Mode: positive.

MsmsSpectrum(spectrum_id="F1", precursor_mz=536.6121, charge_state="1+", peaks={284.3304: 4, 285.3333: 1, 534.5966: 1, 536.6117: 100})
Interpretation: Composition C37H78N+; not identified further. Class: Organonitrogen compounds. (p = 0.99). tR 8.3 min.
Possible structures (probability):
  N-methyl-N-octadecyloctadecan-1-amine, CCCCCCCCCCCCCCCCCCN(C)CCCCCCCCCCCCCCCCCC as [M+H]+ (37%)
  heptadecyl-dimethyl-octadecylazanium, CCCCCCCCCCCCCCCCCC[N+](C)(C)CCCCCCCCCCCCCCCCC as [M]+ (19%)
  other (44%)

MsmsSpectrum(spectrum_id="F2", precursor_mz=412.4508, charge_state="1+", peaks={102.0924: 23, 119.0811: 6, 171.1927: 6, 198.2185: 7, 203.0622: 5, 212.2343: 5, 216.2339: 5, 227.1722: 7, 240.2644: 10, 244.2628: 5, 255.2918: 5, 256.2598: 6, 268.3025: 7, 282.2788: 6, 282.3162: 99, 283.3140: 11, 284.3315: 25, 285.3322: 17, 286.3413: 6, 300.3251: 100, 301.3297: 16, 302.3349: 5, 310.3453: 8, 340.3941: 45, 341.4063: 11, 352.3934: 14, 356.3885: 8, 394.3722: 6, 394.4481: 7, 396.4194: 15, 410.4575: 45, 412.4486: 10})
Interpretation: Composition C27H58NO+; not identified further. (p = 0.98). tR 10.5 min.
Possible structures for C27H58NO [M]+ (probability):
  2-hydroxypropyl(trioctyl)azanium, CCCCCCCC[N+](CCCCCCCC)(CCCCCCCC)CC(C)O (18%)
  other (82%)

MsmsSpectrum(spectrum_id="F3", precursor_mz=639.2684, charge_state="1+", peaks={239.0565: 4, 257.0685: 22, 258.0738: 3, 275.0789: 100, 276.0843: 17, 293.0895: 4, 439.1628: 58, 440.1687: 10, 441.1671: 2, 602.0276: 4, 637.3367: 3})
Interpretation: Formula C35H37F3N2O6 ([M+H]+), rings plus double bonds: 17. No structure assigned. tR 3.6 min.

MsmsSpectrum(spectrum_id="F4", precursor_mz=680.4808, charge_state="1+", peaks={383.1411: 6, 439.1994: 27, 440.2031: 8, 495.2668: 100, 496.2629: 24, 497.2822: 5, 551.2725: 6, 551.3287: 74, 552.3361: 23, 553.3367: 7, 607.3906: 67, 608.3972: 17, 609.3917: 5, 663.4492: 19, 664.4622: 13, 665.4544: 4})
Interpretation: Composition C42H67NO4P+; not identified further. (p = 0.94). tR 10.3 min.

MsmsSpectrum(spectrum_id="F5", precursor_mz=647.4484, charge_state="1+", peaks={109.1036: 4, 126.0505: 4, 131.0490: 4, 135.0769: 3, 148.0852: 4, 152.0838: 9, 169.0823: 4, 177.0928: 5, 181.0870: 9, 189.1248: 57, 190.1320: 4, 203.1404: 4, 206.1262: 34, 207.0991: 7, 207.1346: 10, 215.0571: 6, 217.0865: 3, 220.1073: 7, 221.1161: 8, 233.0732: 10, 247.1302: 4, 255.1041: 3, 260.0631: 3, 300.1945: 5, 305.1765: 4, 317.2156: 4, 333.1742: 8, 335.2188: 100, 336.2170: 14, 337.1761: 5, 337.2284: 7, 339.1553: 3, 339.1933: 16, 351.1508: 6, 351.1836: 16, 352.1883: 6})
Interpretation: Composition C36H64NaO8+; not identified further. (p = 0.96). tR 6.1 min.

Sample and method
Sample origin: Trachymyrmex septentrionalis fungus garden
Mass spectrometer: maXis
Study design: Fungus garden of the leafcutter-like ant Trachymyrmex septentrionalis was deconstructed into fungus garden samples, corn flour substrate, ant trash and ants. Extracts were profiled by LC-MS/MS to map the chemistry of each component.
This injection: method: C18 reversed phase, ESI positive, maXis Q-TOF; extract: dichloromethane:methanol 2:1; material: fungus garden
Title: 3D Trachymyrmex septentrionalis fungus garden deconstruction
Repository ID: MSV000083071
